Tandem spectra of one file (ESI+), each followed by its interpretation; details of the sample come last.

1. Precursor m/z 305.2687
83.0857 | 11 C6H11+
85.1013 | 37 C6H13+
87.0442 | 8 C4H7O2+
89.0598 | 100
97.1012 | 5 C7H13+
131.1068 | 6 C7H15O2+ (loss of C10H22O2)
161.0421 | 4
163.0577 | 3
175.0577 | 6
189.0733 | 7
203.0889 | 8
217.1047 | 10
231.1204 | 8
245.1358 | 3
-> C17H37O4+; most likely C17H36O4 as [M+H]+. No structure assigned. Likely class: Organooxygen compounds. Estimated probability 0.98. Elutes at 641 s.
Ranked candidates for C17H36O4 [M+H]+: CCCCCCCCCCOCCOCCOCC(C)O (in silico): 0.17; CCCCCCCCCCOCCOCCOCCCO (in silico): 0.03; other: 0.80

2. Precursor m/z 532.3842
87.0441 | 100 C4H7O2+
89.0597 | 36
131.0703 | 32 C6H11O3+
133.0859 | 22
135.0804 | 31 C9H11O+
147.0804 | 21 C10H11O+
161.0961 | 25 C11H13O+
179.1066 | 21 C11H15O2+
233.1901 | 39 C16H25O+
247.2057 | 52 C17H27O+
275.2007 | 27 C18H27O2+
277.2163 | 29 C18H29O2+
319.2268 | 27
532.3845 | 50 precursor
-> Best ion formula, uncertain: C28H54NO8+. Estimated probability 0.53. Elutes at 652 s.

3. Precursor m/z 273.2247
77.0058 | 7 C2H5OS+ (loss of C14H28)
81.0701 | 3 C6H9+ (loss of C10H24OS)
83.0857 | 15 C6H11+ (loss of C10H22OS)
85.1013 | 7 C6H13+ (loss of C10H20OS)
87.0264 | 3 C4H7S+ (loss of C12H26O)
91.0213 | 4 C3H7OS+ (loss of C13H26)
95.0856 | 4 C7H11+ (loss of C9H22OS)
97.1013 | 14 C7H13+ (loss of C9H20OS)
105.0370 | 4 C4H9OS+ (loss of C12H24)
111.1169 | 7 C8H15+ (loss of C8H18OS)
119.0527 | 3 C5H11OS+ (loss of C11H22)
133.0683 | 3 C6H13OS+ (loss of C10H20)
147.0839 | 4 C7H15OS+ (loss of C9H18)
273.2250 | 100 precursor
-> C16H33OS+; most likely C16H32OS as [M+H]+. No structure assigned. Estimated probability 0.90. Elutes at 644 s.

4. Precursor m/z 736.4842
87.0442 | 9 C4H7O2+
89.0598 | 7 C4H9O2+
117.0547 | 100 C5H9O3+
121.0649 | 7 C8H9O+
131.0704 | 3
133.0860 | 5 C6H13O3+
147.0806 | 6 C10H11O+
149.0963 | 3
161.0810 | 11 C7H13O4+
165.0912 | 5 C10H13O2+
233.1903 | 13 C16H25O+
277.2166 | 16 C18H29O2+
321.2428 | 2
736.4858 | 17 precursor
-> C37H70NO13+; most likely C37H66O13 as [M+NH4]+. No structure assigned. Estimated probability 0.98. Elutes at 642 s.
Ranked candidates for C37H66O13 [M+NH4]+: CCCCCCCCc1ccc(OCCOCCOCCOCCOCCOCCOCCOCCOCCOCCOCC(=O)OC)cc1: 0.21; COC(=O)COCCOCCOCCOCCOCCOCCOCCOCCOCCOCCOc1ccc(C(C)(C)CC(C)(C)C)cc1 (in silico): 0.07; other: 0.72

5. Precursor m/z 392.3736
85.1014 | 16 C6H13+
87.0441 | 20 C4H7O2+
89.0598 | 100
90.0632 | 10
133.0860 | 39
149.0236 | 16
150.0270 | 8
151.0966 | 66 C6H15O4+
185.1540 | 9 C11H21O2+
195.1227 | 9
227.2010 | 8
347.2415 | 23
347.3158 | 34 C20H43O4+ (loss of C2H7N)
351.2716 | 12
-> C22H50NO4+; most likely C22H46O4 as [M+NH4]+. No structure assigned. Likely class: Organooxygen compounds. Estimated probability 0.98. Elutes at 687 s.
Ranked candidates for C22H46O4 [M+NH4]+: 2-[2-(2-hexadecoxyethoxy)ethoxy]ethanol, CCCCCCCCCCCCCCCCOCCOCCOCCO: 0.50; other: 0.50

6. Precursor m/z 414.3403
81.0701 | 81 C6H9+
83.0857 | 42 C6H11+
85.1014 | 24 C6H13+
95.0856 | 76 C7H11+
97.1013 | 44 C7H13+
109.1012 | 46 C8H13+
111.1169 | 35 C8H15+
121.1013 | 40 C9H13+
123.1168 | 34 C9H15+
135.1170 | 24 C10H15+
137.1328 | 23 C10H17+
301.2892 | 41 C22H37+ (loss of C2H11NO2S)
319.2998 | 100 C22H39O+ (loss of C2H9NOS)
336.3262 | 53 C22H42NO+ (loss of C2H6OS)
-> Best ion formula, uncertain: C24H48NO2S+. Estimated probability 0.56. Elutes at 671 s.

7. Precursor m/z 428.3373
89.0599 | 41
93.0701 | 13 C7H9+
95.0856 | 11 C7H11+
109.1013 | 11 C8H13+
117.0547 | 23 C5H9O3+
121.0649 | 61 C8H9O+
133.0861 | 24
165.0912 | 54 C10H13O2+
209.1172 | 10 C12H17O3+
271.1544 | 100 C14H23O5+ (loss of C10H23N)
324.3264 | 11 C21H42NO+ (loss of C3H4O4)
325.3299 | 55
383.2796 | 20 C22H39O5+ (loss of C2H7N)
428.3372 | 75 precursor
-> C24H46NO5+; most likely C24H42O5 as [M+NH4]+. No structure assigned. Estimated probability 0.92. Elutes at 638 s.
Ranked candidates for C24H42O5 [M+NH4]+: CCOCCOCCOCCOCCOc1ccc(C(C)(C)CC(C)(C)C)cc1: 0.30; other: 0.70

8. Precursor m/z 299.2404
77.0058 | 5 C2H5OS+
81.0701 | 10 C6H9+
83.0857 | 10 C6H11+
91.0213 | 3 C3H7OS+
95.0856 | 13 C7H11+
97.1013 | 9 C7H13+
105.0370 | 3 C4H9OS+ (loss of C14H26)
109.1013 | 11 C8H13+ (loss of C10H22OS)
111.1169 | 6 C8H15+ (loss of C10H20OS)
123.1169 | 9 C9H15+ (loss of C9H20OS)
137.1326 | 5 C10H17+ (loss of C8H18OS)
161.0995 | 3 C8H17OS+ (loss of C10H18)
175.1152 | 3 C9H19OS+ (loss of C9H16)
299.2407 | 100 precursor
-> C18H35OS+; most likely C18H34OS as [M+H]+. No structure assigned. Estimated probability 0.91. Elutes at 662 s.

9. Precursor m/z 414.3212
85.1013 | 19 C6H13+
89.0598 | 47
93.0700 | 8 C7H9+
121.0648 | 66 C8H9O+
133.0860 | 25
147.0805 | 6 C10H11O+
156.1021 | 24 C8H14NO2+
165.0912 | 46 C10H13O2+
177.1125 | 6
209.1173 | 12 C12H17O3+
247.2058 | 8
271.1542 | 100 C14H23O5+ (loss of C9H21N)
291.2322 | 6
397.2952 | 8 C23H41O5+ (loss of NH3)
-> Composition C23H44NO5+; not identified further. Estimated probability 1.00. Elutes at 648 s.

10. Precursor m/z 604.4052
87.0442 | 8 C4H7O2+
89.0598 | 5 C4H9O2+
117.0546 | 100 C5H9O3+
121.0648 | 9 C8H9O+
133.0860 | 3
147.0805 | 6 C10H11O+
149.0960 | 2
161.0810 | 11 C7H13O4+
165.0911 | 7 C10H13O2+
209.1175 | 2
233.1902 | 13 C16H25O+
277.2164 | 15 C18H29O2+
321.2427 | 3
604.4060 | 21 precursor
-> C31H58NO10+; most likely C31H54O10 as [M+NH4]+. No structure assigned. Likely class: Benzene and substituted derivatives. Estimated probability 0.99. Elutes at 646 s.
Ranked candidates for C31H54O10 [M+NH4]+: COC(=O)COCCOCCOCCOCCOCCOCCOCCOc1ccc(C(C)(C)CC(C)(C)C)cc1 (in silico): 0.17; CCCCCCCCc1ccc(OCCOCCOCCOCCOCCOCCOCCOCC(=O)OC)cc1: 0.10; other: 0.73

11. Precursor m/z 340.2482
117.0547 | 100 C5H9O3+
121.0648 | 8 C8H9O+
151.0755 | 24 C9H11O2+ (loss of C10H23NO2)
156.1020 | 2
158.1178 | 3
211.0966 | 65 C11H15O4+ (loss of C8H19N)
295.2090 | 6
299.2418 | 7
-> Composition C19H34NO4+; not identified further. Likely class: Benzene and substituted derivatives. Estimated probability 1.00. Elutes at 654 s.

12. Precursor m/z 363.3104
85.1013 | 16 C6H13+
89.0598 | 100
97.1013 | 3
107.0703 | 5 C4H11O3+
133.0860 | 36
151.0965 | 6 C6H15O4+
177.1123 | 7
195.1228 | 20 C8H19O5+ (loss of C12H24)
363.3117 | 7 precursor
-> Composition C20H43O5+; not identified further. Estimated probability 1.00. Elutes at 659 s.

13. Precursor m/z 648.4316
87.0442 | 8 C4H7O2+
89.0598 | 5 C4H9O2+
117.0547 | 100 C5H9O3+
121.0649 | 8 C8H9O+
131.0704 | 2
133.0860 | 4
147.0805 | 6 C10H11O+
161.0810 | 10 C7H13O4+
165.0912 | 6 C10H13O2+
233.1903 | 13 C16H25O+
277.2165 | 17 C18H29O2+
321.2429 | 3
648.4323 | 20 precursor
-> C33H62NO11+; most likely C33H58O11 as [M+NH4]+. No structure assigned. Likely class: Benzene and substituted derivatives. Estimated probability 0.99. Elutes at 645 s.
Ranked candidates for C33H58O11 [M+NH4]+: COC(=O)COCCOCCOCCOCCOCCOCCOCCOCCOc1ccc(C(C)(C)CC(C)(C)C)cc1 (in silico): 0.19; CCCCCCCCc1ccc(OCCOCCOCCOCCOCCOCCOCCOCCOCC(=O)OC)cc1: 0.04; other: 0.77

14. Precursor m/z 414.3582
75.0444 | 11 C3H7O2+
81.0701 | 18 C6H9+
83.0858 | 14 C6H11+
95.0856 | 32 C7H11+
109.1013 | 25 C8H13+
111.0806 | 10 C7H11O+
111.1170 | 15 C8H15+
133.1014 | 11 C10H13+
175.1485 | 33 C13H19+
193.1589 | 25 C13H21O+
210.1854 | 100 C13H24NO+
211.1693 | 12 C13H23O2+
212.2014 | 12 C13H26NO+
228.1961 | 57 C13H26NO2+ (loss of C11H22O2)
-> Best ion formula, uncertain: C24H48NO4+. Estimated probability 0.85. Elutes at 676 s.

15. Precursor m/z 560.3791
87.0442 | 8 C4H7O2+
89.0598 | 10 C4H9O2+
117.0546 | 100 C5H9O3+
121.0648 | 12 C8H9O+
131.0703 | 3
133.0860 | 7 C6H13O3+
135.0804 | 2
147.0804 | 6 C10H11O+
161.0810 | 11 C7H13O4+
165.0911 | 10 C10H13O2+
209.1172 | 5 C12H17O3+
233.1902 | 13 C16H25O+
277.2164 | 17 C18H29O2+
321.2430 | 3
-> C29H54NO9+; most likely C29H50O9 as [M+NH4]+. No structure assigned. Likely class: Benzene and substituted derivatives. Estimated probability 0.99. Elutes at 653 s.
Ranked candidates for C29H50O9 [M+NH4]+: COC(=O)COCCOCCOCCOCCOCCOCCOc1ccc(C(C)(C)CC(C)(C)C)cc1 (in silico): 0.22; CCCCCCCCc1ccc(OCCOCCOCCOCCOCCOCCOCC(=O)OC)cc1: 0.04; other: 0.74

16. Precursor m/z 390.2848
83.0493 | 18 C5H7O+
97.0649 | 11 C6H9O+
101.0598 | 24 C5H9O2+
111.0441 | 100 C6H7O2+
115.0754 | 53 C6H11O2+
129.0546 | 68 C6H9O3+
143.0704 | 68 C7H11O3+
147.0652 | 18 C6H11O4+
161.0810 | 83 C7H13O4+
163.1482 | 20 C12H19+
181.1588 | 19 C12H21O+
213.1850 | 20 C13H25O2+ (loss of C7H15NO4)
309.2061 | 9 C18H29O4+ (loss of C2H11NO2)
359.2431 | 11 C19H35O6+ (loss of CH5N)
-> Composition C20H40NO6+; not identified further. Likely class: Fatty Acyls. Estimated probability 1.00. Elutes at 651 s.

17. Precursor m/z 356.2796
89.0598 | 25
93.0699 | 8 C7H9+
95.0492 | 4
121.0648 | 65 C8H9O+
133.0860 | 17
139.0754 | 7 C8H11O2+
147.0805 | 4
149.0963 | 2
165.0911 | 49 C10H13O2+ (loss of C10H25NO2)
167.1068 | 12 C10H15O2+ (loss of C10H23NO2)
183.1017 | 3
209.1174 | 4
227.1280 | 100 C12H19O4+ (loss of C8H19N)
-> Composition C20H38NO4+; not identified further. Likely class: Benzene and substituted derivatives. Estimated probability 1.00. Elutes at 638 s.

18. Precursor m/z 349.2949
83.0858 | 10 C6H11+
85.1014 | 70 C6H13+
87.0442 | 10 C4H7O2+
87.0806 | 5 C5H11O+
89.0599 | 100
97.1013 | 3
99.1169 | 5 C7H15+
103.0754 | 7 C5H11O2+
131.1069 | 7 C7H15O2+
133.0860 | 10
141.1638 | 5 C10H21+
147.1016 | 3
185.1905 | 4
229.2164 | 5 C14H29O2+ (loss of C5H12O3)
-> Composition C19H41O5+; not identified further. Likely class: Organooxygen compounds. Estimated probability 1.00. Elutes at 640 s.

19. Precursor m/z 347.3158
83.0857 | 3
85.1013 | 16 C6H13+
89.0598 | 100
97.1013 | 3
107.0704 | 6 C4H11O3+
133.0860 | 22
151.0967 | 40 C6H15O4+ (loss of C14H28)
297.2578 | 4
-> Composition C20H43O4+; not identified further. Likely class: Organooxygen compounds. Estimated probability 1.00. Elutes at 687 s.

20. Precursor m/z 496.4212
83.0858 | 4
85.1013 | 15 C6H13+
87.0442 | 3
89.0598 | 100
97.1013 | 5 C7H13+
111.1169 | 3
117.0910 | 3
133.0860 | 55
177.1122 | 16
195.1227 | 3
283.1753 | 17 C12H27O7+
285.2789 | 7
329.3052 | 3
479.3946 | 21 C26H55O7+ (loss of NH3)
-> C26H58NO7+; most likely C26H54O7 as [M+NH4]+. No structure assigned. Likely class: Organooxygen compounds. Estimated probability 1.00. Elutes at 686 s.
Ranked candidates for C26H54O7 [M+NH4]+: 3,6,9,12,15,18-Hexaoxadotriacontan-1-ol, CCCCCCCCCCCCCCOCCOCCOCCOCCOCCOCCO: 0.57; other: 0.43

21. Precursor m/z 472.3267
87.0442 | 4 C4H7O2+
89.0598 | 4
117.0546 | 100 C5H9O3+
121.0648 | 16 C8H9O+
135.0804 | 5 C9H11O+
147.0805 | 4 C10H11O+
161.0810 | 8 C7H13O4+
165.0911 | 11 C10H13O2+
209.1173 | 7 C12H17O3+
233.1902 | 9 C16H25O+
277.2164 | 9 C18H29O2+ (loss of C7H17NO5)
343.1754 | 8 C17H27O7+ (loss of C8H19N)
361.1859 | 4
472.3241 | 8 precursor
-> C25H46NO7+; most likely C25H42O7 as [M+NH4]+. No structure assigned. Likely class: Benzene and substituted derivatives. Estimated probability 0.99. Elutes at 660 s.
Ranked candidates for C25H42O7 [M+NH4]+: COC(=O)COCCOCCOCCOCCOc1ccc(C(C)(C)CC(C)(C)C)cc1 (in silico): 0.21; CCCCCCCCc1ccc(OCCOCCOCCOCCOCC(=O)OC)cc1: 0.04; other: 0.75

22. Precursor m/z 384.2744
117.0546 | 100 C5H9O3+
121.0648 | 7 C8H9O+
133.0648 | 6 C9H9O+
135.0804 | 3
149.0962 | 11 C10H13O+
165.0912 | 3
177.0911 | 14 C11H13O2+
255.1229 | 53 C13H19O5+ (loss of C8H19N)
384.2747 | 2 precursor
-> Composition C21H38NO5+; not identified further. Likely class: Benzene and substituted derivatives. Estimated probability 1.00. Elutes at 653 s.

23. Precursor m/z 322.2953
83.0857 | 7 C6H11+
85.1013 | 34 C6H13+
87.0442 | 7 C4H7O2+
89.0598 | 100
97.1012 | 2
103.0754 | 3
107.0704 | 2
131.1067 | 12 C7H15O2+ (loss of C10H25NO2)
147.1017 | 7 C7H15O3+ (loss of C10H25NO)
151.0966 | 3
165.1123 | 3
229.2164 | 12 C14H29O2+ (loss of C3H11NO2)
287.2584 | 5 C17H35O3+ (loss of H2O + NH3)
305.2689 | 10 C17H37O4+ (loss of NH3)
-> C17H40NO4+; most likely C17H36O4 as [M+NH4]+. No structure assigned. Likely class: Organooxygen compounds. Estimated probability 0.99. Elutes at 641 s.
Ranked candidates for C17H36O4 [M+NH4]+: CCCCCCCCCCOCCOCCOCC(C)O (in silico): 0.16; other: 0.84

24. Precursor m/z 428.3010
87.0442 | 7 C4H7O2+
117.0547 | 100 C5H9O3+
121.0648 | 12 C8H9O+
135.0804 | 4
147.0805 | 2
153.0911 | 2
161.0809 | 3
165.0912 | 13 C10H13O2+
221.1173 | 4 C13H17O3+
233.1903 | 5 C16H25O+ (loss of C7H17NO5)
277.2165 | 7 C18H29O2+ (loss of C5H13NO4)
299.1492 | 22 C15H23O6+ (loss of C8H19N)
317.1599 | 3
428.2971 | 4 precursor
-> C23H42NO6+; most likely C23H38O6 as [M+NH4]+. No structure assigned. Estimated probability 0.99. Elutes at 663 s.
Ranked candidates for C23H38O6 [M+NH4]+: COC(=O)COCCOCCOCCOc1ccc(C(C)(C)CC(C)(C)C)cc1 (in silico): 0.20; CCCCCCCCc1ccc(OCCOCCOCCOCC(=O)OC)cc1: 0.04; other: 0.76

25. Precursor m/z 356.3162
81.0701 | 18 C6H9+
83.0857 | 18 C6H11+
95.0856 | 36 C7H11+
97.1013 | 20 C7H13+
109.1013 | 39 C8H13+
127.1118 | 52 C8H15O+
175.1483 | 47 C13H19+ (loss of C8H23NO3)
177.1639 | 19 C13H21+ (loss of C8H21NO3)
193.1588 | 32 C13H21O+ (loss of C8H21NO2)
195.1745 | 16 C13H23O+ (loss of C8H19NO2)
212.2011 | 100 C13H26NO+ (loss of C8H16O2)
228.1961 | 83 C13H26NO2+ (loss of C8H16O)
311.2408 | 34
356.3175 | 21 precursor
-> Composition C21H42NO3+; not identified further. Estimated probability 0.94. Elutes at 665 s.

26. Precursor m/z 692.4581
87.0442 | 8 C4H7O2+
89.0598 | 6 C4H9O2+
117.0547 | 100 C5H9O3+
121.0648 | 8 C8H9O+
131.0704 | 2
133.0860 | 4
147.0805 | 6 C10H11O+
149.0962 | 2
161.0810 | 11 C7H13O4+
165.0912 | 5 C10H13O2+
233.1902 | 13 C16H25O+
277.2165 | 16 C18H29O2+
321.2430 | 2
692.4585 | 17 precursor
-> C35H66NO12+; most likely C35H62O12 as [M+NH4]+. No structure assigned. Likely class: Benzene and substituted derivatives. Estimated probability 0.99. Elutes at 643 s.
Ranked candidates for C35H62O12 [M+NH4]+: COC(=O)COCCOCCOCCOCCOCCOCCOCCOCCOCCOc1ccc(C(C)(C)CC(C)(C)C)cc1 (in silico): 0.20; CCCCCCCCc1ccc(OCCOCCOCCOCCOCCOCCOCCOCCOCCOCC(=O)OC)cc1: 0.06; other: 0.74

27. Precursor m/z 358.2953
83.0857 | 9 C6H11+
89.0598 | 10
91.0543 | 3
93.0700 | 17 C7H9+
95.0856 | 4 C7H11+
107.0856 | 25 C8H11+
109.1012 | 5 C8H13+
119.0856 | 5 C9H11+
121.1012 | 21 C9H13+
135.1169 | 100 C10H15+
149.1327 | 9 C11H17+
151.0966 | 23 C6H15O4+
156.1021 | 4
191.1795 | 9 C14H23+ (loss of C6H17NO4)
-> Composition C20H40NO4+; not identified further. Estimated probability 0.95. Elutes at 643 s.

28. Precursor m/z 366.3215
83.0857 | 10 C6H11+
85.1013 | 79 C6H13+
87.0442 | 9 C4H7O2+
89.0598 | 100
103.0754 | 11 C5H11O2+
131.1068 | 10 C7H15O2+
133.0860 | 17
141.1638 | 10 C10H21+
185.1901 | 10 C12H25O+ (loss of C7H19NO4)
229.2164 | 13
243.2321 | 9
273.2427 | 8 C16H33O3+ (loss of C3H11NO2)
349.2953 | 38 C19H41O5+ (loss of NH3)
366.3162 | 10
-> C19H44NO5+; most likely C19H40O5 as [M+NH4]+. No structure assigned. Likely class: Organooxygen compounds. Estimated probability 0.99. Elutes at 640 s.

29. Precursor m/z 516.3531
87.0442 | 5 C4H7O2+
89.0598 | 5
117.0547 | 100 C5H9O3+
121.0649 | 12 C8H9O+
133.0859 | 4
147.0806 | 6 C10H11O+
149.0962 | 4 C10H13O+
161.0811 | 9 C7H13O4+
165.0912 | 13 C10H13O2+
209.1172 | 4
233.1903 | 12 C16H25O+
277.2165 | 16 C18H29O2+
387.2017 | 5 C19H31O8+ (loss of C8H19N)
516.3517 | 16 precursor
-> C27H50NO8+; most likely C27H46O8 as [M+NH4]+. No structure assigned. Likely class: Benzene and substituted derivatives. Estimated probability 1.00. Elutes at 663 s.
Ranked candidates for C27H46O8 [M+NH4]+: COC(=O)COCCOCCOCCOCCOCCOc1ccc(C(C)(C)CC(C)(C)C)cc1 (in silico): 0.23; other: 0.77

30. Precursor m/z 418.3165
83.0493 | 18 C5H7O+
85.0650 | 13 C5H9O+
97.0649 | 15 C6H9O+
101.0598 | 23 C5H9O2+
111.0442 | 100 C6H7O2+
115.0754 | 59 C6H11O2+
129.0547 | 79 C6H9O3+
143.0704 | 62 C7H11O3+
147.0654 | 17 C6H11O4+
153.0910 | 15 C9H13O2+
161.0810 | 91 C7H13O4+
201.1122 | 14 C10H17O4+
209.1898 | 10 C14H25O+
345.2252 | 16
-> C22H44NO6+; most likely C22H40O6 as [M+NH4]+. No structure assigned. Likely class: Fatty Acyls. Estimated probability 0.98. Elutes at 668 s.

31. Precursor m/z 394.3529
85.1013 | 8 C6H13+
89.0598 | 75
107.0703 | 6 C4H11O3+
133.0860 | 45
151.0966 | 8 C6H15O4+
177.1122 | 8
195.1228 | 100 C8H19O5+ (loss of C13H29N)
377.3263 | 7 C21H45O5+ (loss of NH3)
-> C21H48NO5+; most likely C21H44O5 as [M+NH4]+. No structure assigned. Likely class: Organooxygen compounds. Estimated probability 0.98. Elutes at 668 s.
Ranked candidates for C21H44O5 [M+NH4]+: 2-[2-[2-(2-tridecoxyethoxy)ethoxy]ethoxy]ethanol, CCCCCCCCCCCCCOCCOCCOCCOCCO: 0.13; 2-[2-[2-(2-tridecan-7-yloxyethoxy)ethoxy]ethoxy]ethanol, CCCCCCC(CCCCCC)OCCOCCOCCOCCO: 0.06; CCCCCCCCCCCC(C)OCCOCCOCCOCCO (in silico): 0.04; other: 0.77

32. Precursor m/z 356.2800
84.0809 | 14 C5H10N+
112.1122 | 6 C7H14N+
121.0648 | 3
128.0707 | 100 C6H10NO2+
130.1229 | 3
156.1021 | 56 C8H14NO2+
165.0914 | 3
172.0970 | 2
184.1333 | 33 C10H18NO2+ (loss of C10H20O2)
227.1281 | 5 C12H19O4+ (loss of C8H19N)
256.2272 | 12 C15H30NO2+ (loss of C5H8O2)
311.2406 | 6
-> Composition C20H38NO4+; not identified further. Estimated probability 0.96. Elutes at 678 s.

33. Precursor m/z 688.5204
85.1013 | 16 C6H13+
87.0442 | 9 C4H7O2+
89.0598 | 100 C4H9O2+
97.1013 | 4 C7H13+
111.1169 | 3 C8H15+
117.0911 | 10 C6H13O2+
131.0704 | 3 C6H11O3+
133.0860 | 56 C6H13O3+
177.1123 | 17 C8H17O4+
221.1384 | 4 C10H21O5+
257.2477 | 8 C16H33O2+
301.2738 | 4 C18H37O3+
671.4944 | 4 C34H71O12+ (loss of NH3)
688.5212 | 3 precursor
-> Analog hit: Polidocanol | CCCCCCCCCCCCOCCOCCOCCOCCOCCOCCOCCOCCOCCO | [M+NH4]+ | delta +88.0524 | +C4H8O2. So [M+NH4]+ of C34H70O12. The link is tentative. Elutes at 654 s.

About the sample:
Source given for the study: environmental samples
Instrument: Q Exactive
Study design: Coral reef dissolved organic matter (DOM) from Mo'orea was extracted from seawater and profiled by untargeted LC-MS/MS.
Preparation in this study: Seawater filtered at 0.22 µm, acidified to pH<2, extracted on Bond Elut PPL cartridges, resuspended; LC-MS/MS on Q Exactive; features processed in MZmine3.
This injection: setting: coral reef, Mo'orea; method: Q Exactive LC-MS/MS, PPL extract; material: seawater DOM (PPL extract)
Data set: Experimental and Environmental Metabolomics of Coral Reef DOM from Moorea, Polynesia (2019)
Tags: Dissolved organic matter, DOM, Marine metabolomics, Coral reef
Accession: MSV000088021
